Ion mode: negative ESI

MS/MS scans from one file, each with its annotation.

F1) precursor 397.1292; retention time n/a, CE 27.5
#1 397.1292|100 <precursor>
#2 382.1053|12 <C21H18O7-•>
#3 367.0821|19 <C20H15O7- loss of C2H6>
#4 339.0511|19 <C18H11O7- loss of C4H10>
#5 324.0277|12
#6 311.0929|9 <C18H15O5- loss of C4H6O2>
#7 217.0508|3 <C12H9O4->
#8 191.0708|5 <C11H11O3->
#9 190.0263|4 <C10H6O4-•>
#10 189.0187|5
#11 175.0032|5
#12 149.0236|5 <C8H5O3->
#13 61.9871|12
#14 59.0124|4
-> Composition C22H21O7-; not identified further.

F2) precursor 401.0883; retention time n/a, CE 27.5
#1 401.0885|12 <precursor>
#2 383.0775|27 <C20H15O8- loss of H2O>
#3 219.1022|7
#4 219.0296|59 <C11H7O5->
#5 193.0501|44 <C10H9O4->
#6 190.0629|7
#7 175.0393|28 <C10H7O3->
#8 163.0393|44 <C9H7O3->
#9 149.0600|73 <C9H9O2->
#10 148.0522|9
#11 147.0443|36 <C9H7O2->
#12 137.0238|7 <C7H5O3->
#13 119.0493|100 <C8H7O->
#14 87.0076|28
-> C20H17O9-; most likely C20H18O9 as [M-H]-. No structure assigned.
Possible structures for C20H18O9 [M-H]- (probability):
  Cimicifugic acid K, O=C(C=Cc1ccc(O)cc1)OC(C(=O)O)C(O)(Cc1ccc(O)cc1)C(=O)O, p=0.13
  none of these, p=0.87

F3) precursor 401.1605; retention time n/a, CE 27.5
#1 245.0816|69 <C14H13O4->
#2 244.1093|21
#3 243.1023|34 <C15H15O3->
#4 229.0866|58 <C14H13O3->
#5 215.1066|29
#6 215.0711|55 <C13H11O3->
#7 201.0915|100 <C13H13O2->
#8 197.0601|19 <C13H9O2->
#9 187.0757|35 <C12H11O2->
#10 186.0676|19 <C12H10O2-•>
#11 185.0600|20 <C12H9O2->
#12 172.0520|43 <C11H8O2-•>
#13 159.0442|23 <C10H7O2->
#14 121.0284|23
-> C22H25O7-; most likely C22H26O7 as [M-H]-. No structure assigned.

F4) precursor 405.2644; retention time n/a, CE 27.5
#1 405.2646|100 <precursor>
#2 387.2550|10 <C24H35O4- loss of H2O>
#3 369.2421|2 <C24H33O3- loss of 2 H2O>
#4 361.2755|4 <C23H37O3- loss of CO2>
#5 359.2602|3 <C23H35O3- loss of CH2O2>
#6 343.2640|5 <C23H35O2- loss of CH2O3>
#7 325.2531|3 <C23H33O- loss of CH4O4>
#8 241.1811|3 <C14H25O3->
#9 239.1651|4 <C14H23O3->
#10 71.0124|2
#11 70.0229|6
#12 61.9870|6
#13 59.0149|2
#14 59.0124|8
-> Composition C24H37O5-; not identified further. Class: Steroids and steroid derivatives.

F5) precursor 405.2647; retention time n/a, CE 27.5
#1 405.2646|100 <precursor>
#2 387.2543|14 <C24H35O4- loss of H2O>
#3 369.2429|4 <C24H33O3- loss of 2 H2O>
#4 361.2751|3 <C23H37O3- loss of CO2>
#5 359.2604|3 <C23H35O3- loss of CH2O2>
#6 343.2646|4 <C23H35O2- loss of CH2O3>
#7 341.2488|2 <C23H33O2- loss of CH2O2 + H2O>
#8 325.2533|5 <C23H33O- loss of CH4O4>
#9 323.2235|4 <C19H31O4- loss of C5H6O>
#10 315.2700|2 <C22H35O- loss of C2H2O4>
#11 239.1645|2 <C14H23O3->
#12 213.1487|3 <C12H21O3->
#13 61.9869|3
#14 59.0125|7
-> Composition C24H37O5-; not identified further. Class: Steroids and steroid derivatives.

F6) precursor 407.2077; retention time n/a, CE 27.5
#1 407.2079|21 <precursor>
#2 365.1959|18 <C20H29O6- loss of C2H2O>
#3 364.2215|13
#4 363.2178|100 <C21H31O5- loss of CO2>
#5 347.1870|14 <C20H27O5- loss of C2H4O2>
#6 321.2071|66 <C19H29O4- loss of C3H2O3>
#7 303.1967|11 <C19H27O3->
#8 277.2171|12 <C18H29O2->
#9 275.2011|9 <C18H27O2->
#10 259.2067|21 <C18H27O->
#11 191.1439|11 <C13H19O->
#12 87.0076|7
#13 59.0125|14
#14 57.0332|7
-> Composition C22H31O7-; not identified further.

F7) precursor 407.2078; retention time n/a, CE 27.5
#1 407.2073|82 <precursor>
#2 364.2211|13
#3 363.2175|96 <C21H31O5- loss of CO2>
#4 347.1869|18 <C20H27O5- loss of C2H4O2>
#5 322.2104|12
#6 321.2069|100 <C19H29O4- loss of C3H2O3>
#7 303.1966|42 <C19H27O3->
#8 277.2171|57 <C18H29O2->
#9 259.2064|48 <C18H27O->
#10 249.2221|11
#11 243.1751|34 <C17H23O->
#12 87.0075|15
#13 69.0332|12
#14 59.0125|21
-> Composition C22H31O7-; not identified further.

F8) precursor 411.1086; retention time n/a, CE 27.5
#1 411.1082|15 <precursor>
#2 315.0466|8
#3 314.0432|100 <C16H10O7-•>
#4 313.0355|11 <C16H9O7- loss of C6H10O>
#5 300.0237|6
#6 299.0196|79
#7 285.0406|8 <C15H9O6->
#8 271.0247|52
#9 270.0171|4
#10 243.0296|33 <C13H7O5->
#11 242.0215|5
#12 227.0346|16 <C13H7O4->
#13 215.0344|5 <C12H7O4->
#14 199.0391|5 <C12H7O3->
-> C22H19O8-; most likely C22H20O8 as [M-H]-. No structure assigned. Class: Flavonoids.

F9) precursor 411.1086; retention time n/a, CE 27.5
#1 411.1083|75 <precursor>
#2 314.0427|42 <C16H10O7-•>
#3 313.0354|81 <C16H9O7- loss of C6H10O>
#4 312.0275|18
#5 300.0225|8
#6 299.0197|100
#7 285.0403|33 <C15H9O6->
#8 283.0243|7
#9 271.0247|53
#10 270.0167|21
#11 255.0297|8
#12 243.0295|20 <C13H7O5->
#13 242.0218|24
#14 227.0345|13 <C13H7O4->
-> C22H19O8-; most likely C22H20O8 as [M-H]-. No structure assigned. Class: Flavonoids.

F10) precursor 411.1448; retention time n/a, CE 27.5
#1 411.1451|100 <precursor>
#2 396.1203|11 <C22H20O7-•>
#3 395.1143|5 <C22H19O7- loss of CH4>
#4 382.1011|9
#5 381.0980|72 <C21H17O7- loss of C2H6>
#6 367.1188|2
#7 366.0743|5
#8 353.1034|16 <C20H17O6- loss of C3H6O>
#9 351.0510|3
#10 338.0791|8 <C19H14O6-•>
#11 310.0850|4
#12 294.0889|2
#13 293.2125|8
#14 59.0125|4
-> C23H23O7-; most likely C23H24O7 as [M-H]-. No structure assigned.

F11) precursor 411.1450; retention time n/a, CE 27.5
#1 411.1451|100 <precursor>
#2 396.1207|10 <C22H20O7-•>
#3 395.1130|5 <C22H19O7- loss of CH4>
#4 382.1019|10
#5 381.0979|64 <C21H17O7- loss of C2H6>
#6 366.0731|6
#7 353.1032|12 <C20H17O6- loss of C3H6O>
#8 351.0507|3
#9 338.0796|6
#10 323.0566|5 <C18H11O6- loss of C5H12O>
#11 310.0847|4
#12 309.0398|3 <C17H9O6->
#13 294.0894|2
#14 279.0664|2
-> C23H23O7-; most likely C23H24O7 as [M-H]-. No structure assigned.

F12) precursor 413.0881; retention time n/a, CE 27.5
#1 413.0860|19 <precursor>
#2 369.0981|100 <C20H17O7- loss of CO2>
#3 327.0876|24 <C18H15O6- loss of C3H2O3>
#4 325.1075|18 <C19H17O5- loss of C2O4>
#5 297.1133|89 <C18H17O4->
#6 283.0977|22 <C17H15O4->
#7 281.0818|23 <C17H13O4->
#8 267.0664|20 <C16H11O4->
#9 237.0612|19
#10 173.0599|20 <C11H9O2->
#11 159.0443|89 <C10H7O2->
#12 123.0441|67 <C7H7O2->
#13 109.0285|51 <C6H5O2->
#14 108.0206|74
-> Composition C21H17O9-; not identified further.

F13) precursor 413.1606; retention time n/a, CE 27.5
#1 413.1642|20 <precursor>
#2 369.1709|28 <C22H25O5- loss of CO2>
#3 193.0498|17 <C10H9O4->
#4 192.0421|27 <C10H8O4-•>
#5 191.0343|36 <C10H7O4->
#6 177.1277|41 <C12H17O->
#7 149.0600|44 <C9H9O2->
#8 148.0522|44 <C9H8O2-•>
#9 147.0443|100 <C9H7O2->
#10 137.0235|10 <C7H5O3->
#11 123.0441|11 <C7H7O2->
#12 121.0284|15
#13 119.0491|8
#14 105.0335|7
-> Composition C23H25O7-; not identified further.

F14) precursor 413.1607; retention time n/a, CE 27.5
#1 413.1614|59 <precursor>
#2 369.1704|48 <C22H25O5- loss of CO2>
#3 325.1808|100 <C21H25O3- loss of C2O4>
#4 227.1074|44 <C15H15O2->
#5 201.0915|50 <C13H13O2->
#6 189.0914|65 <C12H13O2->
#7 187.0757|45 <C12H11O2->
#8 175.0756|58 <C11H11O2->
#9 173.0599|56 <C11H9O2->
#10 159.0443|61 <C10H7O2->
#11 147.0443|46 <C9H7O2->
#12 135.0806|43 <C9H11O->
#13 123.0806|66 <C8H11O->
#14 97.0647|38
-> Composition C23H25O7-; not identified further.

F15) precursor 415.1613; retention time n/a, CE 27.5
#1 415.1609|19 <precursor>
#2 192.0586|4
#3 191.0555|100 <C7H11O6->
#4 173.0450|7 <C7H9O5->
#5 159.0444|3
#6 147.0442|3
#7 111.0441|3
#8 93.0334|17
#9 87.0075|5
#10 85.0283|10
#11 71.0126|2
#12 67.0177|2
#13 59.0125|7
-> C19H27O10-; most likely C19H28O10 as [M-H]-. No structure assigned. Class: Organooxygen compounds.

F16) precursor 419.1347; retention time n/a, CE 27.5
#1 329.1029|48 <C18H17O6- loss of C3H6O3>
#2 300.0955|12
#3 299.0924|100 <C17H15O5->
#4 281.0820|18 <C17H13O4->
#5 220.0373|28 <C11H8O5-•>
#6 190.0265|47 <C10H6O4-•>
#7 189.0186|13
#8 163.0392|22 <C9H7O3->
#9 162.0314|30 <C9H6O3-•>
#10 161.0232|11
#11 151.0392|16 <C8H7O3->
#12 148.0157|8
#13 135.0442|18 <C8H7O2->
#14 123.0441|16 <C7H7O2->
-> Composition C21H23O9-; not identified further.

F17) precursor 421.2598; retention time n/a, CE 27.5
#1 421.2596|100 <precursor>
#2 404.2531|10
#3 403.2490|65 <C24H35O5- loss of H2O>
#4 385.2385|8 <C24H33O4- loss of 2 H2O>
#5 377.2675|4
#6 249.1492|13 <C15H21O3->
#7 234.1564|3
#8 233.1543|33 <C15H21O2->
#9 211.1334|5 <C12H19O3->
#10 205.1595|4 <C14H21O->
#11 171.1019|25 <C9H15O3->
#12 125.0962|10 <C8H13O->
#13 83.0491|6
#14 59.0125|6
-> C24H37O6-; most likely C24H38O6 as [M-H]-. No structure assigned.

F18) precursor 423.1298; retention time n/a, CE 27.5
#1 423.1293|61 <precursor>
#2 333.0983|20 <C17H17O7- loss of C3H6O3>
#3 315.0877|12 <C17H15O6->
#4 289.1083|20 <C16H17O5->
#5 193.0499|12 <C10H9O4->
#6 192.0421|11 <C10H8O4-•>
#7 191.0343|36 <C10H7O4->
#8 149.0602|10 <C9H9O2->
#9 148.0509|9
#10 147.0442|100 <C9H7O2->
#11 121.0285|10 <C7H5O2->
#12 119.0492|9 <C8H7O->
#13 71.0126|74
#14 59.0125|22
-> C20H23O10-; most likely C20H24O10 as [M-H]-. No structure assigned.

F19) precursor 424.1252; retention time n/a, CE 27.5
#1 250.0720|25 <C12H12NO5->
#2 232.0614|5 <C12H10NO4->
#3 206.0817|6 <C11H12NO3->
#4 191.0555|29 <C7H11O6->
#5 188.0711|12 <C11H10NO2->
#6 173.0451|100 <C7H9O5->
#7 150.0310|7
#8 134.0365|6
#9 111.0441|6
#10 93.0334|31
#11 87.0074|7
#12 72.9919|8
#13 71.0126|6
#14 59.0125|7
-> Composition C19H22NO10-; not identified further.

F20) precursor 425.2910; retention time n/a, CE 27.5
#1 425.2911|100 <precursor>
#2 407.2806|1 <C24H39O5- loss of H2O>
#3 377.2706|4 <C23H37O4- loss of CH4O2>
#4 359.2589|3 <C23H35O3- loss of CH6O3>
#5 315.2698|3 <C22H35O->
#6 213.1494|8 <C12H21O3->
#7 212.1369|2
#8 211.1335|34 <C12H19O3->
#9 196.1416|2
#10 195.1385|23 <C12H19O2->
#11 193.1230|1
#12 183.1386|12 <C11H19O2->
#13 71.0125|1
#14 59.0126|3
-> Composition C24H41O6-; not identified further. Class: Fatty Acyls.

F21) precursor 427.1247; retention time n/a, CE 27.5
#1 325.0929|7 <C15H17O8->
#2 281.0882|11 <C10H17O9->
#3 265.0718|24 <C13H13O6->
#4 193.0500|100 <C10H9O4->
#5 175.0393|24 <C10H7O3->
#6 163.0392|14 <C9H7O3->
#7 160.0157|21
#8 149.0599|14 <C9H9O2->
#9 134.0364|88 <C8H6O2-•>
#10 119.0492|13 <C8H7O->
#11 99.0076|10
#12 73.0283|7
#13 71.0125|10
#14 59.0126|8
-> C19H23O11-; most likely C19H24O11 as [M-H]-. No structure assigned. Class: Cinnamic acids and derivatives.
Possible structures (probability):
  3-O-Feruloylquinic acid, COc1cc(C=CC(=O)OC2CC(O)(C(=O)O)CC(O)C2O)ccc1O as [M+CH3COO]-, p=0.07
  COc1cc(C=CC(=O)OC2C(C)OC(O)C(O)C2OC(C)=O)ccc1O as [M+HCOO]-, p=0.04
  none of these, p=0.89

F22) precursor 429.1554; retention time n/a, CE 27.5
#1 429.1560|39 <precursor>
#2 245.0817|40 <C14H13O4->
#3 244.1087|27
#4 243.1024|100 <C15H15O3->
#5 229.0866|30 <C14H13O3->
#6 225.0917|52 <C15H13O2->
#7 215.0709|40 <C13H11O3->
#8 214.0631|30 <C13H10O3-•>
#9 201.0915|65 <C13H13O2->
#10 199.0759|26 <C13H11O2->
#11 187.0758|27 <C12H11O2->
#12 172.0524|22 <C11H8O2-•>
#13 101.0232|30
#14 57.0332|22
-> C23H25O8-; most likely C23H26O8 as [M-H]-. No structure assigned.

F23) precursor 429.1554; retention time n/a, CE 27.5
#1 429.1567|29 <precursor>
#2 245.0818|44 <C14H13O4->
#3 244.1091|23
#4 243.1025|100 <C15H15O3->
#5 229.0868|37 <C14H13O3->
#6 225.0916|35 <C15H13O2->
#7 215.1068|19 <C14H15O2->
#8 215.0711|38 <C13H11O3->
#9 214.0631|26 <C13H10O3-•>
#10 201.0915|92 <C13H13O2->
#11 199.0758|33 <C13H11O2->
#12 187.0756|34 <C12H11O2->
#13 185.0601|20 <C12H9O2->
#14 172.0522|33 <C11H8O2-•>
-> C23H25O8-; most likely C23H26O8 as [M-H]-. No structure assigned.

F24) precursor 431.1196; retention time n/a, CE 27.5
#1 309.0827|47 <C11H17O10->
#2 179.0553|6 <C6H11O6->
#3 125.0234|20 <C6H5O3->
#4 122.0319|5
#5 121.0285|100 <C7H5O2->
#6 119.0337|9
#7 113.0233|8
#8 101.0233|14
#9 99.0440|9
#10 89.0232|22
#11 75.0075|14
#12 71.0125|21
#13 59.0125|29
#14 57.0333|16
-> Composition C18H23O12-; not identified further.

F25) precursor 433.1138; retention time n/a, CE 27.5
#1 433.1135|21 <precursor>
#2 343.0820|26 <C18H15O7- loss of C3H6O3>
#3 314.0755|10
#4 313.0717|100 <C17H13O6->
#5 271.0612|11 <C15H11O5- (piece *c1c(O)cc2c(c1O)C(=O)CC(c1ccc(O)cc1)O2)>
#6 193.0136|30 <C9H5O5->
#7 165.0186|12 <C8H5O4->
#8 163.0029|7
#9 151.0027|15
#10 149.0235|7 <C8H5O3->
#11 125.0234|16 <C6H5O3->
#12 121.0285|8 <C7H5O2->
#13 119.0492|42
#14 59.0125|14
-> Putatively Hemiphloin (C21H22O10, [M-H]-): c1(C2CC(=O)c3c(cc(O)c(C4OC(CO)C(O)C(O)C4O)c3O)O2)ccc(O)cc1 No standard was run, so an isomer is possible. Belongs to Phenylpropanoids and polyketides > Flavonoids.

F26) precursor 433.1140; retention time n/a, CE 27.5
#1 433.1138|16 <precursor>
#2 343.0822|26 <C18H15O7- loss of C3H6O3>
#3 314.0752|11
#4 313.0717|100 <C17H13O6->
#5 271.0614|10 <C15H11O5- (piece *c1c(O)cc2c(c1O)C(=O)CC(c1ccc(O)cc1)O2)>
#6 193.0136|27 <C9H5O5->
#7 165.0185|10 <C8H5O4->
#8 151.0028|10
#9 149.0235|7 <C8H5O3->
#10 125.0234|13 <C6H5O3->
#11 121.0285|6 <C7H5O2->
#12 119.0492|34
#13 93.0335|6
#14 59.0125|8
-> C21H22O10, seen as [M-H]-. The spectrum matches Hemiphloin, O=C1CC(c2ccc(O)cc2)Oc2cc(O)c(C3OC(CO)C(O)C(O)C3O)c(O)c21 (MSI level 2). Belongs to Phenylpropanoids and polyketides / Flavonoids.

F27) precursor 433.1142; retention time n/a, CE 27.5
#1 433.1139|21 <precursor>
#2 343.0824|46 <C18H15O7- loss of C3H6O3>
#3 315.0887|14
#4 313.0720|100 <C17H13O6->
#5 297.0775|10 <C17H13O5->
#6 285.0769|44 <C16H13O5->
#7 257.0813|10 <C15H13O4->
#8 163.0394|24 <C9H7O3->
#9 151.0394|14 <C8H7O3->
#10 150.0314|10 <C8H6O3-•>
#11 149.0236|11 <C8H5O3->
#12 135.0443|17 <C8H7O2->
#13 123.0441|55 <C7H7O2->
#14 109.0285|10 <C6H5O2->
-> C21H21O10-; most likely C21H22O10 as [M-H]-. No structure assigned.

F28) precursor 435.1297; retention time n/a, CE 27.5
#1 345.0980|41 <C18H17O7- loss of C3H6O3>
#2 315.0874|100 <C17H15O6->
#3 297.0770|16 <C17H13O5->
#4 221.0449|16 <C11H9O5->
#5 220.0371|16 <C11H8O5-•>
#6 209.0449|18 <C10H9O5->
#7 191.0342|29 <C10H7O4->
#8 190.0264|28 <C10H6O4-•>
#9 163.0393|41 <C9H7O3->
#10 162.0314|38 <C9H6O3-•>
#11 161.0235|15 <C9H5O3->
#12 151.0392|17 <C8H7O3->
#13 135.0442|28 <C8H7O2->
#14 123.0441|25
-> Composition C21H23O10-; not identified further.

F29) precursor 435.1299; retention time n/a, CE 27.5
#1 345.0974|38 <C18H17O7- loss of C3H6O3>
#2 316.0907|12
#3 315.0876|100 <C17H15O6->
#4 297.0760|12 <C17H13O5->
#5 220.0374|22 <C11H8O5-•>
#6 190.0266|36 <C10H6O4-•>
#7 163.0393|31 <C9H7O3->
#8 162.0314|29 <C9H6O3-•>
#9 151.0393|33 <C8H7O3->
#10 145.0284|12
#11 135.0442|23 <C8H7O2->
#12 123.0441|40 <C7H7O2->
#13 107.0493|13 <C7H7O->
#14 59.0126|22
-> Composition C21H23O10-; not identified further.

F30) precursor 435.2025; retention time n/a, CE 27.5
#1 392.2184|5
#2 391.2124|33 <C22H31O6- loss of CO2>
#3 349.2016|40 <C20H29O5- loss of C3H2O3>
#4 348.2272|14
#5 347.2224|100 <C21H31O4- loss of C2O4>
#6 331.1919|13 <C20H27O4->
#7 306.2156|4
#8 305.2119|54 <C19H29O3->
#9 303.2339|10 <C20H31O2->
#10 287.2018|8 <C19H27O2->
#11 262.2264|10
#12 261.2223|74
#13 72.0206|4
#14 59.0125|16
-> C23H31O8-; most likely C23H32O8 as [M-H]-. No structure assigned.
